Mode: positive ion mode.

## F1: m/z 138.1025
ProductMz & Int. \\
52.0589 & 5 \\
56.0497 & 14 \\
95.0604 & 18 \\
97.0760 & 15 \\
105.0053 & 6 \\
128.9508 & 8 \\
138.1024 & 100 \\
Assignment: Composition C7H12N3+; not identified further. Confidence 0.98. tR 16.8 min.
Peaks:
- 138.1024 C7H12N3+ precursor
- 97.0760 C5H9N2+
- 95.0604 C5H7N2+
- 56.0497 C3H6N+

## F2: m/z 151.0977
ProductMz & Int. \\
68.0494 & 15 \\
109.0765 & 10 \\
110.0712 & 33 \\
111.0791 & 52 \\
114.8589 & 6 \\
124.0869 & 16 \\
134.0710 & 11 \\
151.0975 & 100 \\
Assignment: Composition C7H11N4+; not identified further. Confidence 1.00. tR 16.9 min.
Peaks:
- 151.0975 C7H11N4+ precursor
- 134.0710 C7H8N3+
- 124.0869 C6H10N3+
- 110.0712 C5H8N3+
- 109.0765 C6H9N2+
- 68.0494 C4H6N+

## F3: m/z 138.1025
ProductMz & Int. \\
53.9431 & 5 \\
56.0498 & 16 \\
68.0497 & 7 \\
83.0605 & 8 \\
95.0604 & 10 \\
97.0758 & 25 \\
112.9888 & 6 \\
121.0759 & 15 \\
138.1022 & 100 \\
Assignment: Composition C7H12N3+; not identified further. Confidence 0.98. tR 16.4 min.
Peaks:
- 138.1022 C7H12N3+ precursor
- 121.0759 C7H9N2+
- 97.0758 C5H9N2+
- 95.0604 C5H7N2+
- 83.0605 C4H7N2+
- 68.0497 C4H6N+
- 56.0498 C3H6N+

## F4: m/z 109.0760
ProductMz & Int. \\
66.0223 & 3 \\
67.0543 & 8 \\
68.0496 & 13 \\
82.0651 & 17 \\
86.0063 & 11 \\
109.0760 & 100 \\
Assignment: Composition C6H9N2+; not identified further. Confidence 1.00. tR 17.3 min.
Chance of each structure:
- 4,6-dimethyl-1,2-dihydropyrimidin-2-ol, CC1=CC(C)=NC(O)N1 as [M+H-H2O]+, p=5%
- 2,6-dimethylpyrazine, Cc1cncc(C)n1 as [M+H]+, p=4%
- 2,6-dimethyl-4,5-dihydropyrimidin-4-ol, CC1=NC(C)=NC(O)C1 as [M+H-H2O]+, p=3%
- something else, p=88%
Peaks:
- 109.0760 C6H9N2+ precursor
- 82.0651 C5H8N+
- 68.0496 C4H6N+
- 67.0543 C5H7+

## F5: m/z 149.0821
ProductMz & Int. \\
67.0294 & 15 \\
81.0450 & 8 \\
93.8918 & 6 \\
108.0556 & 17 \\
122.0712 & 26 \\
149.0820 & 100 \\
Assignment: Composition C7H9N4+; not identified further. Confidence 1.00. tR 17.0 min.
Peaks:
- 149.0820 C7H9N4+ precursor
- 122.0712 C6H8N3+
- 108.0556 C5H6N3+
- 81.0450 C4H5N2+
- 67.0294 C3H3N2+

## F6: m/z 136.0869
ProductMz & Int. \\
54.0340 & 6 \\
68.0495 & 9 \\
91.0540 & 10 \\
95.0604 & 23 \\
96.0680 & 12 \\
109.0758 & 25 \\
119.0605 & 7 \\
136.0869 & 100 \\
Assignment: Composition C7H10N3+; not identified further. Confidence 1.00. tR 16.7 min.
Peaks:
- 136.0869 C7H10N3+ precursor
- 119.0605 C7H7N2+
- 109.0758 C6H9N2+
- 95.0604 C5H7N2+
- 68.0495 C4H6N+
- 54.0340 C3H4N+

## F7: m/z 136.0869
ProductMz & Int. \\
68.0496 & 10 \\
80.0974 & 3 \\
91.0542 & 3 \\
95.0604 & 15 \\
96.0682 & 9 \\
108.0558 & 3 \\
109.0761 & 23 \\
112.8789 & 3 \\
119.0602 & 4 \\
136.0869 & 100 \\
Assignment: Composition C7H10N3+; not identified further. Confidence 1.00. tR 17.0 min.
Peaks:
- 136.0869 C7H10N3+ precursor
- 119.0602 C7H7N2+
- 109.0761 C6H9N2+
- 108.0558 C5H6N3+
- 95.0604 C5H7N2+
- 68.0496 C4H6N+

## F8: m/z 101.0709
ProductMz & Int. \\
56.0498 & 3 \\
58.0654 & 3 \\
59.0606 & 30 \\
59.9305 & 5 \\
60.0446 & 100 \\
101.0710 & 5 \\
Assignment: Composition C4H9N2O+; not identified further. Confidence 1.00. tR 17.2 min.
Peaks:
- 101.0710 C4H9N2O+ precursor
- 60.0446 C2H6NO+
- 59.0606 C2H7N2+

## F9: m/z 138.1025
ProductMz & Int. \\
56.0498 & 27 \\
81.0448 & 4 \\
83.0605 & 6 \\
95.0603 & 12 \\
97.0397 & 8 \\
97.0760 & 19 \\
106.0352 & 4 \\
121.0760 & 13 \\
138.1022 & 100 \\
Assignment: Composition C7H12N3+; not identified further. Confidence 1.00. tR 17.2 min.
Peaks:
- 138.1022 C7H12N3+ precursor
- 121.0760 C7H9N2+
- 97.0760 C5H9N2+
- 95.0603 C5H7N2+
- 83.0605 C4H7N2+
- 81.0448 C4H5N2+
- 56.0498 C3H6N+

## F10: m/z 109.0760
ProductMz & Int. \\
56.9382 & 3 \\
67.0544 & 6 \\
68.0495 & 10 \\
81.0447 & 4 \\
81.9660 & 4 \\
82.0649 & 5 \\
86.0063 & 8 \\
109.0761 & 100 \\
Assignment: Composition C6H9N2+; not identified further. Likely class: Diazines. Confidence 1.00. tR 17.1 min.
Peaks:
- 109.0761 C6H9N2+ precursor
- 82.0649 C5H8N+
- 81.0447 C4H5N2+
- 68.0495 C4H6N+
- 67.0544 C5H7+

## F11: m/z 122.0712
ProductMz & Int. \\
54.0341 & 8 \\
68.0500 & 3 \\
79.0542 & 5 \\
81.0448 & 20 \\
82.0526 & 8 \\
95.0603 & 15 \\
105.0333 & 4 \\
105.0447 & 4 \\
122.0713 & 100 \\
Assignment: Composition C6H8N3+; not identified further. Confidence 1.00. tR 17.3 min.
Peaks:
- 122.0713 C6H8N3+ precursor
- 105.0447 C6H5N2+
- 95.0603 C5H7N2+
- 81.0448 C4H5N2+
- 68.0500 C4H6N+
- 54.0341 C3H4N+

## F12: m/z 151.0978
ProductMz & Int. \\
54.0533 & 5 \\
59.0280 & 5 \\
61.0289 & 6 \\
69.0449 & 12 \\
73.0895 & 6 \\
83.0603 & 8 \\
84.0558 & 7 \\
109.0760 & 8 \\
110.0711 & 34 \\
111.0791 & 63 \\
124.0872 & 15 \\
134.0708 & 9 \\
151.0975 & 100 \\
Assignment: Composition C7H11N4+; not identified further. Confidence 1.00. tR 17.2 min.
Peaks:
- 151.0975 C7H11N4+ precursor
- 134.0708 C7H8N3+
- 124.0872 C6H10N3+
- 110.0711 C5H8N3+
- 109.0760 C6H9N2+
- 84.0558 C3H6N3+
- 83.0603 C4H7N2+
- 69.0449 C3H5N2+

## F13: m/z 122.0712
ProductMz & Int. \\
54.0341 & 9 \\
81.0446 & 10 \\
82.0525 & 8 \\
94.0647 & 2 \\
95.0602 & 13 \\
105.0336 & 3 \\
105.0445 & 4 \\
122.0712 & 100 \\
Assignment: Composition C6H8N3+; not identified further. Confidence 1.00. tR 16.5 min.
Peaks:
- 122.0712 C6H8N3+ precursor
- 105.0445 C6H5N2+
- 95.0602 C5H7N2+
- 81.0446 C4H5N2+
- 54.0341 C3H4N+

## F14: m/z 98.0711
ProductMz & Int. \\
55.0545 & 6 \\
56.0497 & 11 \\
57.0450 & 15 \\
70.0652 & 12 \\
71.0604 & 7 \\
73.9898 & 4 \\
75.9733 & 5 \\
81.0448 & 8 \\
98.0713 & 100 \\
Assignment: Composition C4H8N3+; not identified further. Confidence 1.00. tR 16.9 min.
Peaks:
- 98.0713 C4H8N3+ precursor
- 81.0448 C4H5N2+
- 71.0604 C3H7N2+
- 57.0450 C2H5N2+
- 56.0497 C3H6N+

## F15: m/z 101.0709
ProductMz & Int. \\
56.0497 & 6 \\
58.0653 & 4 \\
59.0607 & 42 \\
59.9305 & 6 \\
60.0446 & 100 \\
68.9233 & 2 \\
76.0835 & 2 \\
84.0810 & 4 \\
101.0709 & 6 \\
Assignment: Composition C4H9N2O+; not identified further. Confidence 1.00. tR 16.8 min.
Peaks:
- 101.0709 C4H9N2O+ precursor
- 60.0446 C2H6NO+
- 59.0607 C2H7N2+
- 56.0497 C3H6N+

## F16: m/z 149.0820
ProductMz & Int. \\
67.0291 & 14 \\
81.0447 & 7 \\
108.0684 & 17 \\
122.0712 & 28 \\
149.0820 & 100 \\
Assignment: C7H9N4+; most likely C7H8N4 as [M+H]+. No structure assigned. Confidence 0.93. tR 16.2 min.
Peaks:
- 149.0820 C7H9N4+ precursor
- 122.0712 C6H8N3+
- 108.0684 C6H8N2+•
- 81.0447 C4H5N2+
- 67.0291 C3H3N2+

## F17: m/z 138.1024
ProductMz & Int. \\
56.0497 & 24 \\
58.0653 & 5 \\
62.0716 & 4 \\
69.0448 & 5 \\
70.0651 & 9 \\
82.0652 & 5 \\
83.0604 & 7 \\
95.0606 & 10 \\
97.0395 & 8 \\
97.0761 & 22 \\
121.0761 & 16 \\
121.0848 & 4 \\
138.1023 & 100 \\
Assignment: Composition C7H12N3+; not identified further. Confidence 1.00. tR 16.2 min.
Peaks:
- 138.1023 C7H12N3+ precursor
- 121.0761 C7H9N2+
- 97.0761 C5H9N2+
- 95.0606 C5H7N2+
- 83.0604 C4H7N2+
- 82.0652 C5H8N+
- 70.0651 C4H8N+
- 69.0448 C3H5N2+
- 58.0653 C3H8N+
- 56.0497 C3H6N+

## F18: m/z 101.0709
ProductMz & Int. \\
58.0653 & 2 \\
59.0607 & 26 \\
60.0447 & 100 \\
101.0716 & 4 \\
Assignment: Composition C4H9N2O+; not identified further. Confidence 1.00. tR 17.0 min.
Peaks:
- 101.0716 C4H9N2O+ precursor
- 60.0447 C2H6NO+
- 59.0607 C2H7N2+

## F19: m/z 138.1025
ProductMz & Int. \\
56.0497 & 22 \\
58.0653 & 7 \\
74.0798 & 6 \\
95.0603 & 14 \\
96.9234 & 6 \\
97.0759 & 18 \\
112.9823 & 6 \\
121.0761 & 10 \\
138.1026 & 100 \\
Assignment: Composition C7H12N3+; not identified further. Confidence 0.98. tR 17.3 min.
Peaks:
- 138.1026 C7H12N3+ precursor
- 121.0761 C7H9N2+
- 97.0759 C5H9N2+
- 95.0603 C5H7N2+
- 58.0653 C3H8N+
- 56.0497 C3H6N+

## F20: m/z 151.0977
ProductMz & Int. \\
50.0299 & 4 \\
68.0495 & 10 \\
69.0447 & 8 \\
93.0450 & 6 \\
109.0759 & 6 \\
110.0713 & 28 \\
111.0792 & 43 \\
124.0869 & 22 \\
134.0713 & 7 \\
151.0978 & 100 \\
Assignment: Composition C7H11N4+; not identified further. Confidence 1.00. tR 16.6 min.
Peaks:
- 151.0978 C7H11N4+ precursor
- 134.0713 C7H8N3+
- 124.0869 C6H10N3+
- 110.0713 C5H8N3+
- 109.0759 C6H9N2+
- 93.0450 C5H5N2+
- 69.0447 C3H5N2+
- 68.0495 C4H6N+

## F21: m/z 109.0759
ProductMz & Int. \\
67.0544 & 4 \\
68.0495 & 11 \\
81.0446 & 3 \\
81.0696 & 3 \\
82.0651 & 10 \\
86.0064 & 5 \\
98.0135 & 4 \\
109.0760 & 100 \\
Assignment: Composition C6H9N2+; not identified further. Likely class: Diazines. Confidence 1.00. tR 16.3 min.
Peaks:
- 109.0760 C6H9N2+ precursor
- 82.0651 C5H8N+
- 81.0446 C4H5N2+
- 68.0495 C4H6N+
- 67.0544 C5H7+

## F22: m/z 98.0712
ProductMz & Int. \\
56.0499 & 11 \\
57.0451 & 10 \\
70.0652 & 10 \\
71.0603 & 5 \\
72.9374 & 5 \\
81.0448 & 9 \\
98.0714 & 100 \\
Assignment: Composition C4H8N3+; not identified further. Confidence 1.00. tR 17.4 min.
Peaks:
- 98.0714 C4H8N3+ precursor
- 81.0448 C4H5N2+
- 71.0603 C3H7N2+
- 57.0451 C2H5N2+
- 56.0499 C3H6N+

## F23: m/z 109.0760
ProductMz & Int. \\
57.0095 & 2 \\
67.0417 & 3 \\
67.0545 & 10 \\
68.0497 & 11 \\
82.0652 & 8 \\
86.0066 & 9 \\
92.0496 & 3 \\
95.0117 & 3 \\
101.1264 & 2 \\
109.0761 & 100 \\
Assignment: Composition C6H9N2+; not identified further. Likely class: Diazines. Confidence 1.00. tR 17.4 min.
Peaks:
- 109.0761 C6H9N2+ precursor
- 92.0496 C6H6N+
- 82.0652 C5H8N+
- 68.0497 C4H6N+
- 67.0545 C5H7+

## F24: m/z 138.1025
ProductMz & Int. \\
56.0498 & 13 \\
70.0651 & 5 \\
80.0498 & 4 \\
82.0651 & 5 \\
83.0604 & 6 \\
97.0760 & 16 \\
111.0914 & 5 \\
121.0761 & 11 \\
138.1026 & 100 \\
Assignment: Composition C7H12N3+; not identified further. Confidence 0.98. tR 17.5 min.
Peaks:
- 138.1026 C7H12N3+ precursor
- 121.0761 C7H9N2+
- 111.0914 C6H11N2+
- 97.0760 C5H9N2+
- 83.0604 C4H7N2+
- 82.0651 C5H8N+
- 80.0498 C5H6N+
- 70.0651 C4H8N+
- 56.0498 C3H6N+

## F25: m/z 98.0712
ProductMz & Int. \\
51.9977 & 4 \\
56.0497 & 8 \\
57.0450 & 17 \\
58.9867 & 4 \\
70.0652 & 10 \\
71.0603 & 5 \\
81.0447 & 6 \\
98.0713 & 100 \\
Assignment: No confident match or formula. tR 16.7 min.

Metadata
Source: Homo sapiens
Treatment: nonsmokers
Method: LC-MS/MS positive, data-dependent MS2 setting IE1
Material: urine
Dataset: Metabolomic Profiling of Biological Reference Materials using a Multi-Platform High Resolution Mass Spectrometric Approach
Keywords: Metabolomics, Biofluid
Repository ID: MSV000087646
